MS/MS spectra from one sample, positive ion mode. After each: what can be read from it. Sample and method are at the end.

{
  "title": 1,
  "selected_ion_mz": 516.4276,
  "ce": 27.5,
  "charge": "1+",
  "ms2": [[55.0188, 4, "C3H3O+"], [57.0708, 55, "C4H9+"], [67.0551, 7, "C5H7+"], [69.0706, 2], [71.0863, 10, "C5H11+"], [73.0292, 5, "C3H5O2+"], [81.0706, 11, "C6H9+"], [83.0863, 3], [85.1018, 7, "C6H13+"], [89.0062, 3], [90.9773, 9], [95.0862, 12, "C7H11+"], [96.9650, 3], [107.9673, 8], [109.1018, 10, "C8H13+"], [115.0218, 3], [127.1122, 57, "C8H15O+"], [133.0866, 2], [137.1329, 3], [143.0166, 10], [144.0197, 3], [145.1226, 20, "C8H17O2+"], [155.1434, 21, "C10H19O+"], [158.9645, 11], [163.1332, 2], [173.1541, 6, "C10H21O2+"], [175.9546, 2], [187.1697, 2], [203.0737, 2], [205.1803, 5, "C11H25O3+"], [226.9518, 6], [243.9424, 2], [313.2740, 4], [327.2535, 54, "C19H35O4+"], [355.2849, 100, "C21H39O4+"], [481.3530, 2]]
}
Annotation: Likely formula C29H54O6 ([M+NH4]+, ion C29H58NO6+). Class: Glycerolipids. RT = 13.8 min

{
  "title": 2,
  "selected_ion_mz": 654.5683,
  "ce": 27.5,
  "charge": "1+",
  "ms2": [[57.0708, 61, "C4H9+"], [67.0551, 31, "C5H7+"], [69.0707, 32, "C5H9+"], [71.0864, 100, "C5H11+"], [81.0706, 55, "C6H9+"], [83.0863, 51, "C6H11+"], [85.1019, 33, "C6H13+"], [95.0862, 77, "C7H11+"], [97.1018, 37, "C7H13+"], [99.0811, 76, "C6H11O+"], [107.0861, 14, "C8H11+"], [109.1017, 59, "C8H13+"], [111.1174, 19, "C8H15+"], [117.0915, 25, "C6H13O2+"], [121.1016, 30], [123.1173, 25], [135.1172, 47], [137.1328, 12, "C10H17+"], [149.1329, 11, "C11H17+"], [155.1433, 12, "C10H19O+"], [183.1748, 22, "C12H23O+"], [211.2060, 14, "C14H27O+"], [265.2531, 13, "C18H33O+"], [355.2850, 63, "C21H39O4+"], [381.3008, 45, "C23H41O4+"], [383.3164, 48, "C23H43O4+"], [409.3321, 75, "C25H45O4+"], [411.3478, 29, "C25H47O4+"], [437.3636, 90, "C27H49O4+"], [439.3793, 14, "C27H51O4+"], [465.3949, 21, "C29H53O4+"], [467.4106, 23, "C29H55O4+"], [493.4263, 13, "C31H57O4+"], [521.4578, 86, "C33H61O4+"], [525.1812, 12], [581.2443, 34]]
}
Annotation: triacylglycerol; TG 36:1; C39H72O6; [M+NH4]+. Sum composition; the individual chains are not resolved. RT = 13.8 min

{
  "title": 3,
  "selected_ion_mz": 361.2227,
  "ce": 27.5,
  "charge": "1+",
  "ms2": [[57.0708, 3, "C4H9+ from *CCCC"], [96.9656, 1], [111.0082, 1, "C5H3O3+"], [129.0186, 100, "C5H5O4+"], [139.0028, 2], [147.0292, 1], [157.0135, 6, "C6H5O5+"], [164.9208, 1], [185.0813, 44, "C9H13O4+"], [189.0761, 3], [217.0708, 1], [245.1387, 7]]
}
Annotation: [M+H]+, C18H32O7, CCCCOC(=O)CC(O)(CC(=O)OCCCC)C(=O)OCCCC, Tributyl citrate [level 2] Regioisomers cannot be ruled out by MS2. Compound class: Organic acids and derivatives > Carboxylic acids and derivatives. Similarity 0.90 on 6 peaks. RT = 13.7 min

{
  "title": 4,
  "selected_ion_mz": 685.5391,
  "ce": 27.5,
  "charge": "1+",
  "ms2": [[57.0707, 6, "C4H9+"], [67.0551, 7, "C5H7+"], [69.0707, 5, "C5H9+"], [71.0864, 6, "C5H11+"], [81.0706, 9, "C6H9+"], [83.0863, 5, "C6H11+"], [85.1018, 5, "C6H13+"], [89.0603, 6], [91.0580, 6], [93.0705, 4, "C7H9+"], [95.0862, 11, "C7H11+"], [96.9648, 4], [97.1018, 4, "C7H13+"], [107.0861, 5, "C8H11+"], [109.1017, 6, "C8H13+"], [121.1015, 5], [133.0863, 7], [135.1172, 18], [155.1433, 4, "C10H19O+"], [359.0288, 5], [360.0292, 6], [381.3005, 11], [383.3163, 6], [403.2825, 8, "C23H40NaO4+"], [405.2981, 4, "C23H42NaO4+"], [409.3326, 6, "C25H45O4+"], [463.3794, 6], [485.3615, 6, "C29H50NaO4+"], [491.4110, 11], [493.4263, 11], [513.3930, 11, "C31H54NaO4+"], [515.4082, 7, "C31H56NaO4+"], [519.4429, 5], [541.4238, 4, "C33H58NaO4+"], [617.5124, 4, "C37H70NaO5+"], [685.5388, 100, "C41H74NaO6+ (precursor)"]]
}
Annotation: Likely formula C41H74O6 ([M+Na]+, ion C41H74NaO6+). Class: Glycerolipids. RT = 13.8 min

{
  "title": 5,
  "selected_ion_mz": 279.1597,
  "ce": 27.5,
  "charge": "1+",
  "ms2": [[57.0708, 17, "C4H9+"], [59.0499, 1], [67.0551, 4], [69.0707, 1], [71.0863, 5, "C5H11+"], [80.9486, 13], [81.0706, 7, "C6H9+"], [83.0862, 2], [87.0447, 3], [90.9773, 2], [93.0706, 3], [95.0497, 1], [95.0861, 6, "C7H11+"], [96.9654, 2], [101.0602, 4], [107.0861, 3], [109.1017, 4], [121.1017, 3], [123.0809, 1], [123.1173, 1], [131.0859, 1], [135.0807, 2], [135.1171, 2], [149.0237, 100, "C8H5O3+"], [149.0964, 2], [161.1326, 1], [164.9208, 2], [167.0342, 7, "C8H7O4+"], [191.0707, 15, "C11H11O3+"], [209.0812, 22, "C11H13O4+"], [219.2115, 2], [261.2218, 2], [279.1577, 2, "C16H23O4+ (precursor)"]]
}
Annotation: Likely formula C16H22O4 ([M+H]+, ion C16H23O4+). Class: Benzene and substituted derivatives. RT = 13.7 min.
Ranked candidates for C16H22O4 [M+H]+: 2-O-pentan-2-yl 1-O-propyl benzene-1,2-dicarboxylate, CCCOC(=O)c1ccccc1C(=O)OC(C)CCC, p=6% | Dibutyl phthalate, CCCCOC(=O)c1ccccc1C(=O)OCCCC, p=4% | Diisobutyl phthalate, CC(C)COC(=O)c1ccccc1C(=O)OCC(C)C, p=3% | other, p=87%

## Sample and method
Source: Homo sapiens
MS platform: Thermo Q Exactive Orbitrap
Sample metadata: clinical group: healthy; extract: hexane phase (neutral lipids); material: adipose tissue; extraction phase: HEX; sample source: Abdominal WAT
Data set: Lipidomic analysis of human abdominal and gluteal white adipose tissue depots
